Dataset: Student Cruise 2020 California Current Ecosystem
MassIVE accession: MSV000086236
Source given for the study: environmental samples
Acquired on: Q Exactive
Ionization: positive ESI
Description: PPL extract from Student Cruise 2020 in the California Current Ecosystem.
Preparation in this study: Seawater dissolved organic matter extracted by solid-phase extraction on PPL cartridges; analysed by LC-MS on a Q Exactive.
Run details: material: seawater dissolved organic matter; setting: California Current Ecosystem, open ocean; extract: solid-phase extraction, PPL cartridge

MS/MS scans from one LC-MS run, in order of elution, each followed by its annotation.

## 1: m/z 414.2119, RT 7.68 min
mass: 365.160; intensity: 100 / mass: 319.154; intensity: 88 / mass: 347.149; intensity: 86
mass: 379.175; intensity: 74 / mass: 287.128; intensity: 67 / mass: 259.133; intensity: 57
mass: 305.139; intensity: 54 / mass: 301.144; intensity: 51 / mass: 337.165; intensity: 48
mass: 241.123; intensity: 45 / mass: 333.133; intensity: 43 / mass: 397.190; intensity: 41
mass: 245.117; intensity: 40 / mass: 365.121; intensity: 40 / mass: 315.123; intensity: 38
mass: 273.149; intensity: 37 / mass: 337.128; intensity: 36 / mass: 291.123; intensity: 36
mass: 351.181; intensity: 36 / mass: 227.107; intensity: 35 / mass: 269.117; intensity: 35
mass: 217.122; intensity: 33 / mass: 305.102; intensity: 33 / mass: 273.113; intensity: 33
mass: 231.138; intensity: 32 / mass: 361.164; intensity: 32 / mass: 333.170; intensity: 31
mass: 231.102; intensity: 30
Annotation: C20H32NO8+; most likely C20H28O8 as [M+NH4]+. No structure assigned. Estimated probability 0.98.
Peak assignments: 379.175 C20H27O7+ loss of H2O + NH3; 365.160 C19H25O7+ loss of CH7NO; 351.181 C19H27O6+ loss of CH5NO2; 347.149 C19H23O6+ loss of CH9NO2; 337.165 C18H25O6+ loss of C2H7NO2; 333.170 C19H25O5+ loss of CH7NO3; 333.133 C18H21O6+ loss of C2H11NO2; 319.154 C18H23O5+ loss of C2H9NO3; 315.123 C18H19O5+ loss of C2H13NO3; 305.139 C17H21O5+; 301.144 C18H21O4+; 287.128 C17H19O4+; 273.149 C17H21O3+; 269.117 C17H17O3+; 231.138 C15H19O2+; 227.107 C15H15O2+; 217.122 C14H17O2+

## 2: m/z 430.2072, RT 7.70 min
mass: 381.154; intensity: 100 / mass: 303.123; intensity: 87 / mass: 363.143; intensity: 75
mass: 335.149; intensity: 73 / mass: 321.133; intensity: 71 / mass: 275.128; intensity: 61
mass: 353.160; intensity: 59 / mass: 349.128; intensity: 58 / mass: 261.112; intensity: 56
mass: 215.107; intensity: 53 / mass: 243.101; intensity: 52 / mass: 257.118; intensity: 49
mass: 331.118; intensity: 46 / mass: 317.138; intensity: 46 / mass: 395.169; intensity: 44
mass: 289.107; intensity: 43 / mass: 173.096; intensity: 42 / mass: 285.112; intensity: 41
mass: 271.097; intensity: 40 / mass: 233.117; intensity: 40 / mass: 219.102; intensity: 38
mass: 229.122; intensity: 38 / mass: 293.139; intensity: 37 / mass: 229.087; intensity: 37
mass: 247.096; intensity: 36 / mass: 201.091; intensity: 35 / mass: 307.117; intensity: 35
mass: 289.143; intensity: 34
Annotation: C20H32NO9+; most likely C20H28O9 as [M+NH4]+. No structure assigned. Estimated probability 0.97.
Peak assignments: 381.154 C19H25O8+ loss of CH7NO; 353.160 C18H25O7+ loss of C2H7NO2; 335.149 C18H23O6+ loss of C2H9NO3; 331.118 C18H19O6+ loss of C2H13NO3; 303.123 C17H19O5+; 293.139 C16H21O5+; 289.143 C17H21O4+; 229.122 C15H17O2+; 229.087 C14H13O3+; 219.102 C13H15O3+; 215.107 C14H15O2+; 201.091 C13H13O2+; 173.096 C12H13O+

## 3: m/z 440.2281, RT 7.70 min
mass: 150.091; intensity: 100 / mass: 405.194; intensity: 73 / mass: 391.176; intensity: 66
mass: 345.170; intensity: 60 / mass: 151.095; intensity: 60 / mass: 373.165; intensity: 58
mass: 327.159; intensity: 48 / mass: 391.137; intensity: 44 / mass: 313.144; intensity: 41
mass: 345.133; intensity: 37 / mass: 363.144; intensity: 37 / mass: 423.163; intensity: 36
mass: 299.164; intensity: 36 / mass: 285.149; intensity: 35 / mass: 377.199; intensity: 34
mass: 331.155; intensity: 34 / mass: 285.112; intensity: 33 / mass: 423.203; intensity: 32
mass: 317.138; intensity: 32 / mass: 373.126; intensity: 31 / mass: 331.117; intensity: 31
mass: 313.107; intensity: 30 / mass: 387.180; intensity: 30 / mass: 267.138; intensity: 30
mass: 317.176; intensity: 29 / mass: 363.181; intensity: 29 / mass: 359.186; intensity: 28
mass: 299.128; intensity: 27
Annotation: The ion is C22H34NO8+. Estimated probability 1.00.
Peak assignments: 423.203 C22H31O8+ loss of NH3; 391.176 C21H27O7+ loss of CH7NO; 373.165 C21H25O6+ loss of CH9NO2; 363.181 C20H27O6+ loss of C2H7NO2; 363.144 C19H23O7+ loss of C3H11NO; 359.186 C21H27O5+ loss of CH7NO3; 345.170 C20H25O5+ loss of C2H9NO3; 331.155 C19H23O5+; 327.159 C20H23O4+; 317.176 C19H25O4+; 313.144 C19H21O4+; 299.164 C19H23O3+; 150.091 C9H12NO+

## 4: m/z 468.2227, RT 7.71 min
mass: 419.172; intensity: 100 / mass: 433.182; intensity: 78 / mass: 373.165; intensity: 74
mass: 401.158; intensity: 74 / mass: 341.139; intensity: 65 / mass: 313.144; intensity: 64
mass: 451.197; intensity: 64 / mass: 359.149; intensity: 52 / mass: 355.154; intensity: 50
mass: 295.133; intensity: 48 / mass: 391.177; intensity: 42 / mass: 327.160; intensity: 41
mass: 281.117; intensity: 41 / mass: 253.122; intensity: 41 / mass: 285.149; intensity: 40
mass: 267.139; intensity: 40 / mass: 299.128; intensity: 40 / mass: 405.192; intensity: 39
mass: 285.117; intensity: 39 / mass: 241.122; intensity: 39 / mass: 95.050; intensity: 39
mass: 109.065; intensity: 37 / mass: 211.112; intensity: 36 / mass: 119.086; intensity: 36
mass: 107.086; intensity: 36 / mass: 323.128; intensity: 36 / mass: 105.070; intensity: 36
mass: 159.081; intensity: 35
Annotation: The ion is C23H34NO9+. Estimated probability 1.00.
Peak assignments: 451.197 C23H31O9+ loss of NH3; 419.172 C22H27O8+ loss of CH7NO; 405.192 C22H29O7+ loss of CH5NO2; 391.177 C21H27O7+ loss of C2H7NO2; 373.165 C21H25O6+ loss of C2H9NO3; 359.149 C20H23O6+; 355.154 C21H23O5+; 341.139 C20H21O5+; 327.160 C20H23O4+; 285.149 C18H21O3+; 253.122 C17H17O2+; 241.122 C16H17O2+; 211.112 C15H15O+; 159.081 C11H11O+; 119.086 C9H11+; 109.065 C7H9O+; 107.086 C8H11+; 105.070 C8H9+; 95.050 C6H7O+

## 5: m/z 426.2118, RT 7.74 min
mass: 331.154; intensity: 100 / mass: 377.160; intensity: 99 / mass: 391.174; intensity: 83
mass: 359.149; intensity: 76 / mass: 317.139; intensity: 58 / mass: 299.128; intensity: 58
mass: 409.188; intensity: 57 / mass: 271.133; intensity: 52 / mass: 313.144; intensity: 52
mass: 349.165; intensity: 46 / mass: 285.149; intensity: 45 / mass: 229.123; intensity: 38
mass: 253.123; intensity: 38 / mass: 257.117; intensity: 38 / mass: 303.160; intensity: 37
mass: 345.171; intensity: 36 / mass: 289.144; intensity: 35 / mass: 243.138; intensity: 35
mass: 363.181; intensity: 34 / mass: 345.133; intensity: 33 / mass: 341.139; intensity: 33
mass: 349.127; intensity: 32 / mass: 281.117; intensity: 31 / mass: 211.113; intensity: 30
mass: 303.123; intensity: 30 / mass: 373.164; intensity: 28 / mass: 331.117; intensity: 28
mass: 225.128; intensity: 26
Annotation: C21H32NO8+; most likely C21H28O8 as [M+NH4]+. No structure assigned. Estimated probability 0.96.
Peak assignments: 409.188 C21H29O8+ loss of NH3; 377.160 C20H25O7+ loss of CH7NO; 363.181 C20H27O6+ loss of CH5NO2; 359.149 C20H23O6+ loss of CH9NO2; 349.165 C19H25O6+ loss of C2H7NO2; 345.171 C20H25O5+ loss of CH7NO3; 345.133 C19H21O6+ loss of C2H11NO2; 341.139 C20H21O5+ loss of CH11NO3; 331.154 C19H23O5+ loss of C2H9NO3; 317.139 C18H21O5+; 313.144 C19H21O4+; 303.160 C18H23O4+; 299.128 C18H19O4+; 289.144 C17H21O4+; 285.149 C18H21O3+; 281.117 C18H17O3+; 243.138 C16H19O2+; 229.123 C15H17O2+; 225.128 C16H17O+; 211.113 C15H15O+
